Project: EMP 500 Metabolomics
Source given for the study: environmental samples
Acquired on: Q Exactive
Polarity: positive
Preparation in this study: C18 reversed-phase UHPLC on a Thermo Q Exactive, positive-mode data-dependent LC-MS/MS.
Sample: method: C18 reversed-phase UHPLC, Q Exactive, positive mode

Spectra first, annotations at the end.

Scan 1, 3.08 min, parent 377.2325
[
67.0547:6 <C5H7+>
69.0703:5 <C5H9+>
79.0545:14 <C6H7+>
81.0701:81 <C6H9+>
91.0545:7 <C7H7+>
93.0700:8 <C7H9+>
95.0856:6 <C7H11+>
105.0699:10 <C8H9+>
107.0492:22 <C7H7O+>
109.0649:100 <C7H9O+>
119.0858:6 <C9H11+>
123.0807:4 <C8H11O+>
129.0701:5 <C10H9+>
131.0857:7 <C10H11+>
133.1016:4 <C10H13+>
145.1011:4 <C11H13+>
149.0965:4 <C10H13O+>
161.0961:7 <C11H13O+>
171.1171:5 <C13H15+>
235.1330:24 <C14H19O3+>
]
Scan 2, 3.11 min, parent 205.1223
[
56.9654:10
67.0545:29 <C5H7+>
69.0704:18 <C5H9+>
73.0287:8 <C3H5O2+>
79.0542:10 <C6H7+>
81.0699:7 <C6H9+>
91.0542:42 <C7H7+>
93.0700:8 <C7H9+>
105.0699:27 <C8H9+>
107.0490:7 <C7H7O+ (loss of C6H10O)>
107.0858:9 <C8H11+ (loss of C5H6O2)>
109.0653:7 <C7H9O+ (loss of C6H8O)>
113.9635:21
117.0700:100 <C9H9+ (loss of C4H8O2)>
119.0856:27 <C9H11+ (loss of C4H6O2)>
121.1013:7 <C9H13+ (loss of C4H4O2)>
131.0861:35 <C10H11+ (loss of C3H6O2)>
131.9746:10
145.0646:19 <C10H9O+ (loss of C3H8O)>
145.1013:39 <C11H13+ (loss of C2H4O2)>
149.0605:8 <C9H9O2+ (loss of C4H8)>
159.0813:8 <C11H11O+ (loss of C2H6O)>
159.1171:55 <C12H15+ (loss of CH2O2)>
163.0753:7 <C10H11O2+ (loss of C3H6)>
183.1805:10
187.0278:8
187.1118:21 <C13H15O+ (loss of H2O)>
205.1222:25 <C13H17O2+ precursor>
]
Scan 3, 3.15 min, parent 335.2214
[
67.0546:46 <C5H7+>
69.0702:27 <C5H9+>
79.0545:36 <C6H7+>
81.0700:63 <C6H9+>
91.0542:40 <C7H7+>
93.0700:74 <C7H9+>
95.0855:39 <C7H11+>
105.0699:58 <C8H9+>
107.0856:42 <C8H11+>
117.0700:34 <C9H9+>
119.0856:49 <C9H11+>
121.1009:33 <C9H13+>
129.0699:33 <C10H9+>
131.0857:53 <C10H11+>
133.1013:52 <C10H13+>
135.1169:37 <C10H15+>
137.0597:28 <C8H9O2+>
139.0753:35 <C8H11O2+>
143.0856:27 <C11H11+>
145.1015:31 <C11H13+>
147.1169:46 <C11H15+>
157.1010:31 <C12H13+>
159.1171:30 <C12H15+>
161.1326:39 <C12H17+>
171.1168:45 <C13H15+>
281.1894:40 <C20H25O+ (loss of 3 H2O)>
299.1998:100 <C20H27O2+ (loss of 2 H2O)>
317.2107:47 <C20H29O3+ (loss of H2O)>
]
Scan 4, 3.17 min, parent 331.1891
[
67.0546:29 <C5H7+>
79.0545:38 <C6H7+>
81.0700:82 <C6H9+>
91.0544:46 <C7H7+>
93.0699:63 <C7H9+>
95.0856:32 <C7H11+>
105.0700:66 <C8H9+>
107.0855:29 <C8H11+>
109.0649:43 <C7H9O+>
111.0442:28 <C6H7O2+>
117.0699:38 <C9H9+>
119.0854:58 <C9H11+>
127.0757:48 <C7H11O2+>
129.0700:33 <C10H9+>
131.0858:37 <C10H11+>
133.1011:35 <C10H13+>
137.0597:32 <C8H9O2+>
143.0857:28 <C11H11+>
145.1012:35 <C11H13+>
147.0803:34 <C10H11O+>
147.1175:49 <C11H15+>
161.1326:29 <C12H17+>
171.1166:37 <C13H15+>
189.1275:100 <C13H17O+>
267.1263:56
285.1359:46
297.1849:41
315.1951:44
]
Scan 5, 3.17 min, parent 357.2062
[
57.0341:19 <C3H5O+>
67.0547:18 <C5H7+>
69.0707:7 <C5H9+>
79.0546:22 <C6H7+>
81.0339:8 <C5H5O+>
81.0702:10 <C6H9+>
85.0651:18 <C5H9O+>
91.0546:29 <C7H7+>
93.0704:29 <C7H9+>
95.0490:30 <C6H7O+>
95.0860:9 <C7H11+>
105.0704:18 <C8H9+>
107.0495:17 <C7H7O+>
109.0657:8 <C7H9O+>
113.0598:100 <C6H9O2+>
117.0703:18 <C9H9+>
119.0862:8 <C9H11+>
129.0707:17 <C10H9+>
131.0862:9 <C10H11+>
133.0654:8 <C9H9O+>
135.0809:9 <C9H11O+>
143.0863:8 <C11H11+>
145.1014:10 <C11H13+>
147.0804:10 <C10H11O+>
149.0970:7 <C10H13O+>
161.0968:29 <C11H13O+>
169.1018:8 <C13H13+>
357.2078:8 <C22H29O4+ precursor>
]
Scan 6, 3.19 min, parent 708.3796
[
67.0546:19 <C5H7+>
81.0702:21 <C6H9+>
85.0285:31 <C4H5O2+>
91.0390:23 <C3H7O3+>
91.0543:18 <C7H7+>
105.0699:24 <C8H9+>
109.1013:17 <C8H13+>
117.0698:28 <C9H9+>
119.0857:25 <C9H11+>
129.0697:18 <C10H9+>
131.0855:48 <C10H11+>
133.1013:25 <C10H13+>
145.1014:44 <C11H13+>
147.1168:24 <C11H15+>
157.1010:38 <C12H13+>
159.1169:93 <C12H15+>
161.1326:17 <C12H17+>
169.1008:25 <C13H13+>
171.1171:36 <C13H15+>
173.1326:80 <C13H17+>
183.1169:35 <C14H15+>
197.1328:25 <C15H17+>
215.1790:18 <C16H23+>
229.1952:18 <C17H25+>
239.1795:99 <C18H23+>
257.1900:96 <C18H25O+>
331.2266:23 <C21H31O3+>
349.2379:100 <C21H33O4+>
]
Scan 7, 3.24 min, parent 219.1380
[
67.0546:4 <C5H7+>
79.0543:4 <C6H7+>
81.0702:5 <C6H9+>
87.0444:5 <C4H7O2+>
91.0543:5 <C7H7+>
93.0701:5 <C7H9+>
95.0856:4 <C7H11+>
97.0649:4 <C6H9O+>
105.0700:5 <C8H9+>
107.0855:4 <C8H11+>
109.0648:4 <C7H9O+>
117.0700:9 <C9H9+>
121.0652:4 <C8H9O+ (loss of C6H10O)>
131.0857:13 <C10H11+ (loss of C4H8O2)>
135.0806:34 <C9H11O+ (loss of C5H8O)>
141.0699:8 <C11H9+ (loss of C3H10O2)>
145.1014:8 <C11H13+ (loss of C3H6O2)>
155.0857:7 <C12H11+ (loss of C2H8O2)>
157.1015:8 <C12H13+ (loss of C2H6O2)>
159.0807:4 <C11H11O+ (loss of C3H8O)>
159.1171:19 <C12H15+ (loss of C2H4O2)>
173.1327:25 <C13H17+ (loss of CH2O2)>
175.1122:6 <C12H15O+ (loss of C2H4O)>
183.1170:27 <C14H15+ (loss of 2 H2O)>
191.1431:6 <C13H19O+ (loss of CO)>
201.1276:59 <C14H17O+ (loss of H2O)>
202.1309:5
219.1384:100 <C14H19O2+ precursor>
]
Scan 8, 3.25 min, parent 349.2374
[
67.0546:15 <C5H7+>
81.0701:21 <C6H9+>
91.0543:15 <C7H7+>
93.0700:11 <C7H9+>
95.0856:14 <C7H11+>
105.0700:22 <C8H9+>
117.0700:24 <C9H9+>
119.0857:15 <C9H11+>
129.0700:17 <C10H9+>
131.0857:37 <C10H11+>
133.1013:22 <C10H13+>
141.0702:10 <C11H9+>
143.0857:14 <C11H11+>
145.1014:41 <C11H13+>
147.1170:16 <C11H15+>
157.1014:26 <C12H13+>
159.1171:100 <C12H15+>
161.1327:10 <C12H17+>
169.1014:17 <C13H13+>
171.1170:21 <C13H15+>
173.1327:58 <C13H17+>
183.1171:26 <C14H15+>
197.1326:22
215.1797:13 <C16H23+>
239.1798:72 <C18H23+>
257.1901:61 <C18H25O+ (loss of C3H8O3)>
331.2269:16 <C21H31O3+ (loss of H2O)>
349.2378:40 <C21H33O4+ precursor>
]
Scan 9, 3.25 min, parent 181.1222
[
55.0547:15 <C4H7+>
56.9653:18
57.0704:11 <C4H9+>
67.0546:4
69.0703:4
81.0701:5 <C6H9+>
83.0494:9 <C5H7O+ (loss of C6H10O)>
85.0650:4 <C5H9O+ (loss of C6H8O)>
93.0700:13 <C7H9+ (loss of C4H8O2)>
95.0856:12 <C7H11+ (loss of C4H6O2)>
97.0648:4 <C6H9O+ (loss of C5H8O)>
97.9914:6
105.0702:4 <C8H9+ (loss of C3H8O2)>
107.0856:22 <C8H11+ (loss of C3H6O2)>
109.0649:4 <C7H9O+ (loss of C4H8O)>
111.0442:100 <C6H7O2+ (loss of C5H10)>
112.0474:4
113.0598:4 <C6H9O2+ (loss of C5H8)>
116.0020:7
121.0647:4
121.1014:5 <C9H13+ (loss of C2H4O2)>
125.0599:27 <C7H9O2+ (loss of C4H8)>
135.0806:19 <C9H11O+ (loss of C2H6O)>
135.1169:20 <C10H15+ (loss of CH2O2)>
145.1013:18 <C11H13+ (loss of 2 H2O)>
153.1277:4 <C10H17O+ (loss of CO)>
163.1118:18 <C11H15O+ (loss of H2O)>
181.1223:19 <C11H17O2+ precursor>
]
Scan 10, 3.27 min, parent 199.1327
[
55.0548:6 <C4H7+>
55.9350:3
57.0704:9 <C4H9+>
74.0967:14
81.0701:4
83.0494:4 <C5H7O+>
85.0651:6 <C5H9O+>
88.9687:3
93.0699:8 <C7H9+>
95.0856:11 <C7H11+>
107.0857:14 <C8H11+ (loss of C3H8O3)>
111.0442:100 <C6H7O2+ (loss of C5H12O)>
112.0476:3
114.9720:6
125.0599:21 <C7H9O2+ (loss of C4H10O)>
128.9508:16
135.0807:13 <C9H11O+ (loss of C2H8O2)>
135.1170:22 <C10H15+ (loss of CH2O2 + H2O)>
135.9455:5
139.0756:5 <C8H11O2+ (loss of C3H8O)>
145.1013:18 <C11H13+ (loss of 3 H2O)>
146.9611:10
153.1277:5 <C10H17O+ (loss of CH2O2)>
153.9560:4
158.1541:18
158.9616:8
163.1120:24 <C11H15O+ (loss of 2 H2O)>
181.1226:39 <C11H17O2+ (loss of H2O)>
]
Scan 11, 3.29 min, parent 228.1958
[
55.0547:19 <C4H7+>
67.0546:33 <C5H7+>
69.0702:22 <C5H9+>
71.0495:8 <C4H7O+>
79.0544:6 <C6H7+>
81.0701:43 <C6H9+>
83.0857:44 <C6H11+>
93.0700:13 <C7H9+>
95.0856:100 <C7H11+>
97.0649:9 <C6H9O+>
97.1013:28 <C7H13+>
107.0854:8 <C8H11+>
109.1013:64 <C8H13+>
111.0808:11 <C7H11O+>
111.1170:6 <C8H15+>
119.0858:16 <C9H11+>
121.1010:6 <C9H13+>
123.1168:8 <C9H15+>
133.1013:22 <C10H13+ (loss of C3H13NO2)>
135.1173:7 <C10H15+ (loss of C3H11NO2)>
137.0962:9
147.1172:10 <C11H15+ (loss of C2H11NO2)>
149.1325:7 <C11H17+ (loss of C2H9NO2)>
151.1484:11 <C11H19+ (loss of C2H7NO2)>
175.1483:61 <C13H19+ (loss of 2 H2O + NH3)>
193.1588:27 <C13H21O+ (loss of H2O + NH3)>
211.1692:8 <C13H23O2+ (loss of NH3)>
228.1973:11 <C13H26NO2+ precursor>
]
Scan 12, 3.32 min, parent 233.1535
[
56.9653:3
67.0546:3 <C5H7+>
81.0337:2 <C5H5O+>
81.0703:5 <C6H9+>
91.0541:4 <C7H7+>
93.0701:3 <C7H9+>
95.0489:5 <C6H7O+>
105.0699:5 <C8H9+>
117.0698:4 <C9H9+>
119.0867:7 <C9H11+>
121.0653:8 <C8H9O+>
121.1014:4 <C9H13+>
131.0856:10 <C10H11+>
133.1015:9 <C10H13+>
137.0961:8 <C9H13O+ (loss of C6H8O)>
145.1012:9 <C11H13+ (loss of C4H8O2)>
147.1171:4 <C11H15+ (loss of C4H6O2)>
149.0965:36 <C10H13O+ (loss of C5H8O)>
151.1121:3 <C10H15O+ (loss of C5H6O)>
157.1015:4 <C12H13+ (loss of C3H8O2)>
159.0806:10 <C11H11O+ (loss of C4H10O)>
173.0962:3 <C12H13O+ (loss of C3H8O)>
173.1334:8 <C13H17+ (loss of C2H4O2)>
187.1116:3 <C13H15O+ (loss of C2H6O)>
197.1326:8 <C15H17+ (loss of 2 H2O)>
210.9516:3
215.1436:14 <C15H19O+ (loss of H2O)>
233.1540:100 <C15H21O2+ precursor>
]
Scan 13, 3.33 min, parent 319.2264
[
67.0546:40 <C5H7+>
69.0703:40 <C5H9+>
79.0546:25 <C6H7+>
81.0700:48 <C6H9+>
91.0543:36 <C7H7+>
93.0700:48 <C7H9+>
95.0855:28 <C7H11+>
105.0699:45 <C8H9+>
107.0857:26 <C8H11+>
117.0699:25 <C9H9+>
119.0858:28 <C9H11+>
121.1014:22 <C9H13+>
129.0698:20 <C10H9+>
131.0858:35 <C10H11+>
133.1015:24 <C10H13+>
135.0807:29 <C9H11O+>
143.0858:21 <C11H11+>
145.1014:19 <C11H13+>
147.0806:34 <C10H11O+>
149.0965:29 <C10H13O+>
157.1017:24 <C12H13+>
171.1167:19 <C13H15+>
199.1115:27
217.1590:38 <C15H21O+>
255.2104:20 <C19H27+ (loss of CH2O2 + H2O)>
283.2061:34 <C20H27O+ (loss of 2 H2O)>
301.2154:100 <C20H29O2+ (loss of H2O)>
319.2257:37 <C20H31O3+ precursor>
]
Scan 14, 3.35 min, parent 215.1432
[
56.9652:3
57.0706:3 <C4H9+>
67.0547:5 <C5H7+>
81.0701:9 <C6H9+>
93.0703:3 <C7H9+>
95.0493:13 <C6H7O+>
105.0701:4 <C8H9+>
107.0856:3 <C8H11+>
117.0699:4 <C9H9+ (loss of C6H10O)>
119.0857:10 <C9H11+ (loss of C6H8O)>
131.0853:3 <C10H11+ (loss of C5H8O)>
132.8898:5
133.1013:3 <C10H13+ (loss of C5H6O)>
143.0861:3 <C11H11+ (loss of C4H8O)>
145.1011:20 <C11H13+ (loss of C4H6O)>
150.9003:4
151.9383:11
155.0857:11 <C12H11+ (loss of C3H8O)>
156.0928:3 <C12H12+•>
157.1015:8 <C12H13+ (loss of C3H6O)>
159.0810:15 <C11H11O+ (loss of C4H8)>
169.1013:2 <C13H13+ (loss of C2H6O)>
172.1234:3 <C13H16+•>
173.0962:5 <C12H13O+ (loss of C3H6)>
182.1094:9 <C14H14+•>
187.1481:9 <C14H19+ (loss of CO)>
197.1328:25 <C15H17+ (loss of H2O)>
215.1435:100 <C15H19O+ precursor>
]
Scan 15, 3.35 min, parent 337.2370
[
67.0546:67 <C5H7+>
69.0702:32 <C5H9+>
79.0545:33 <C6H7+>
81.0701:100 <C6H9+>
83.0858:24 <C6H11+>
91.0542:38 <C7H7+>
93.0700:61 <C7H9+>
95.0856:76 <C7H11+>
105.0700:36 <C8H9+>
107.0856:29 <C8H11+>
109.0649:27 <C7H9O+>
109.1012:24 <C8H13+>
111.0805:28 <C7H11O+>
117.0700:35 <C9H9+>
119.0857:37 <C9H11+>
121.1012:32 <C9H13+>
129.0700:27 <C10H9+>
131.0857:43 <C10H11+>
133.1012:32 <C10H13+>
137.0599:27 <C8H9O2+>
139.0755:47 <C8H11O2+>
145.1012:26 <C11H13+>
147.0807:28 <C10H11O+>
157.1016:24 <C12H13+>
171.1171:27 <C13H15+>
283.2050:35 <C20H27O+ (loss of 3 H2O)>
301.2159:74 <C20H29O2+ (loss of 2 H2O)>
319.2269:25 <C20H31O3+ (loss of H2O)>
]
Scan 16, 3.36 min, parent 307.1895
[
67.0546:15 <C5H7+>
69.0702:100 <C5H9+>
79.0545:21 <C6H7+>
81.0702:9 <C6H9+>
91.0543:20 <C7H7+>
93.0700:20 <C7H9+>
95.0492:9 <C6H7O+>
101.0598:14 <C5H9O2+>
105.0700:14 <C8H9+>
111.0441:15 <C6H7O2+>
113.0597:20 <C6H9O2+>
117.0699:15 <C9H9+>
119.0855:12 <C9H11+>
121.0649:20 <C8H9O+>
121.1014:10 <C9H13+>
129.0700:10 <C10H9+>
131.0856:59 <C10H11+>
133.1013:13 <C10H13+>
145.1013:33 <C11H13+>
149.0963:9 <C10H13O+>
155.0856:10 <C12H11+>
157.1015:13 <C12H13+>
169.1012:9
173.0963:16 <C12H13O+>
177.0910:32 <C11H13O2+>
181.0862:18 <C10H13O3+>
201.0913:9
289.1792:14 <C18H25O3+ (loss of H2O)>
]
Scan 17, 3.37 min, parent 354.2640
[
67.0546:46 <C5H7+>
69.0703:20 <C5H9+>
79.0544:26 <C6H7+>
81.0701:63 <C6H9+>
89.0599:21
91.0543:27 <C7H7+>
93.0699:64 <C7H9+>
95.0494:25 <C6H7O+>
95.0857:47 <C7H11+>
97.0650:19 <C6H9O+>
105.0701:24 <C8H9+>
107.0492:20 <C7H7O+>
107.0856:25 <C8H11+>
109.0649:22 <C7H9O+>
109.1014:19 <C8H13+>
111.0807:38 <C7H11O+>
117.0700:23 <C9H9+>
119.0857:31 <C9H11+>
121.0652:30 <C8H9O+>
129.0701:21 <C10H9+>
131.0857:22 <C10H11+>
133.1013:31 <C10H13+>
135.1169:20 <C10H15+>
137.0602:25 <C8H9O2+>
139.0755:100 <C8H11O2+>
143.0860:20 <C11H11+>
217.1586:20
301.2150:38 <C20H29O2+ (loss of 2 H2O + NH3)>
]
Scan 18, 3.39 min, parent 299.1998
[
67.0546:14 <C5H7+>
79.0545:21 <C6H7+>
81.0701:18 <C6H9+>
91.0543:28 <C7H7+>
93.0700:49 <C7H9+>
95.0857:16 <C7H11+>
105.0700:25 <C8H9+>
107.0856:19 <C8H11+>
117.0700:23 <C9H9+>
119.0856:28 <C9H11+>
129.0701:40 <C10H9+>
131.0857:32 <C10H11+>
133.1012:24 <C10H13+>
135.0806:17 <C9H11O+>
143.0857:34 <C11H11+>
145.1014:18 <C11H13+>
155.0863:12 <C12H11+>
157.1016:32 <C12H13+>
159.1172:15 <C12H15+>
169.1011:17 <C13H13+>
171.1169:37 <C13H15+>
183.1171:13 <C14H15+>
185.1325:18 <C14H17+>
197.1327:17 <C15H17+>
239.1798:13 <C18H23+ (loss of C2H4O2)>
263.1797:18 <C20H23+ (loss of 2 H2O)>
281.1899:21 <C20H25O+ (loss of H2O)>
299.2003:100 <C20H27O2+ precursor>
]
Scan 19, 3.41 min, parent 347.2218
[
79.0544:18 <C6H7+>
81.0701:18 <C6H9+>
91.0543:25 <C7H7+>
93.0699:26 <C7H9+>
95.0856:17 <C7H11+>
105.0700:49 <C8H9+>
117.0699:27 <C9H9+>
119.0855:16 <C9H11+>
129.0700:26 <C10H9+>
131.0856:37 <C10H11+>
133.1013:40 <C10H13+>
143.0856:32 <C11H11+>
145.1013:33 <C11H13+>
155.0855:25 <C12H11+>
157.1013:29 <C12H13+>
159.1170:45 <C12H15+>
169.1014:19 <C13H13+>
171.1170:43 <C13H15+>
173.1331:20 <C13H17+>
181.1017:19 <C14H13+>
185.1328:26 <C14H17+>
195.1172:25
211.1487:28 <C16H19+>
213.1640:76 <C16H21+>
227.1796:52 <C17H23+>
237.1641:74 <C18H21+>
255.1743:100 <C18H23O+ (loss of C3H8O3)>
347.2218:38 <C21H31O4+ precursor>
]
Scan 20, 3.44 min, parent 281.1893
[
69.0702:5 <C5H9+>
79.0544:4 <C6H7+>
87.0441:16
93.0698:6 <C7H9+>
95.0852:4 <C7H11+>
105.0701:6 <C8H9+>
107.0856:5 <C8H11+>
119.0855:4 <C9H11+>
157.1019:5 <C12H13+>
160.1942:4
167.0854:5 <C13H11+>
169.1025:4 <C13H13+>
171.1172:6 <C13H15+>
183.1172:5 <C14H15+ (loss of C6H10O)>
195.1173:6 <C15H15+ (loss of C5H10O)>
197.0970:5 <C14H13O+ (loss of C6H12)>
197.1326:20 <C15H17+ (loss of C5H8O)>
203.1429:4 <C14H19O+ (loss of C6H6)>
207.1168:4 <C16H15+ (loss of C4H10O)>
209.1327:16 <C16H17+ (loss of C4H8O)>
211.1115:5 <C15H15O+ (loss of C5H10)>
221.1329:20 <C17H17+ (loss of C3H8O)>
245.1524:6
263.1787:37 <C20H23+ (loss of H2O)>
265.9146:5
281.1899:100 <C20H25O+ precursor>
]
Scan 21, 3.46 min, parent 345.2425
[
67.0546:46 <C5H7+>
69.0702:27 <C5H9+>
81.0700:46 <C6H9+>
89.0599:73
91.0544:53 <C7H7+>
93.0701:49 <C7H9+>
95.0854:46 <C7H11+>
105.0699:63 <C8H9+>
107.0855:31 <C8H11+>
109.1009:29 <C8H13+>
117.0698:36 <C9H9+>
119.0856:40 <C9H11+>
129.0699:32 <C10H9+>
131.0856:51 <C10H11+>
133.0862:42
133.1011:48 <C10H13+>
135.1168:32 <C10H15+>
143.0855:38 <C11H11+>
145.1013:38 <C11H13+>
147.1169:46 <C11H15+>
157.1009:32 <C12H13+>
159.1167:33 <C12H15+>
171.1167:38 <C13H15+>
189.1275:44 <C13H17O+>
199.1484:35 <C15H19+>
229.1591:30 <C16H21O+>
327.2323:100 <C22H31O2+ (loss of H2O)>
345.2426:55 <C22H33O3+ precursor>
]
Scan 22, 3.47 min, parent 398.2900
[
67.0545:45 <C5H7+>
79.0545:44 <C6H7+>
81.0700:49 <C6H9+>
91.0542:46 <C7H7+>
93.0699:62 <C7H9+>
95.0855:54 <C7H11+>
105.0699:52 <C8H9+>
107.0855:26 <C8H11+>
117.0701:30 <C9H9+>
119.0856:48 <C9H11+>
121.1012:72 <C9H13+>
129.0701:35 <C10H9+>
131.0856:43 <C10H11+>
133.1012:35 <C10H13+>
135.1167:28 <C10H15+>
137.0963:25 <C9H13O+>
143.0855:31 <C11H11+>
145.1012:29 <C11H13+>
147.1170:53 <C11H15+>
149.0960:29 <C10H13O+>
157.1015:31 <C12H13+>
159.1168:25 <C12H15+>
161.1324:28 <C12H17+>
167.1067:100 <C10H15O2+>
171.1167:47 <C13H15+>
185.1179:27 <C10H17O3+>
189.1276:46 <C13H17O+>
327.2331:39 <C22H31O2+ (loss of H9NO3)>
]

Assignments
1 (377.2325): Ion formula C22H33O5+; adduct and structure open.
2 (205.1223): Ion formula C13H17O2+; adduct and structure open.
3 (335.2214): Ion formula C20H31O4+; adduct and structure open.
4 (331.1891): Ion formula C20H27O4+; adduct and structure open.
5 (357.2062): Best ion formula, uncertain: C22H29O4+.
6 (708.3796): Likely formula C33H54O15 ([M+NH4]+, ion C33H58NO15+).
7 (219.1380): Ion formula C14H19O2+; adduct and structure open.
8 (349.2374): Ion formula C21H33O4+; adduct and structure open. Co-elutes with 6, which gives this ion as a fragment: possibly formed in the source.
9 (181.1222): Ion formula C11H17O2+; adduct and structure open.
10 (199.1327): Ion formula C11H19O3+; adduct and structure open.
11 (228.1958): Ion formula C13H26NO2+; adduct and structure open.
12 (233.1535): Ion formula C15H21O2+; adduct and structure open.
13 (319.2264): Ion formula C20H31O3+; adduct and structure open.
14 (215.1432): Ion formula C15H19O+; adduct and structure open. Class: Prenol lipids.
15 (337.2370): Ion formula C20H33O4+; adduct and structure open.
16 (307.1895): Ion formula C18H27O4+; adduct and structure open.
17 (354.2640): Likely formula C20H32O4 ([M+NH4]+, ion C20H36NO4+).
18 (299.1998): Ion formula C20H27O2+; adduct and structure open.
19 (347.2218): Ion formula C21H31O4+; adduct and structure open.
20 (281.1893): Ion formula C20H25O+; adduct and structure open. May be an in-source fragment of 18.
21 (345.2425): Ion formula C22H33O3+; adduct and structure open.
22 (398.2900): Likely formula C22H36O5 ([M+NH4]+, ion C22H40NO5+).
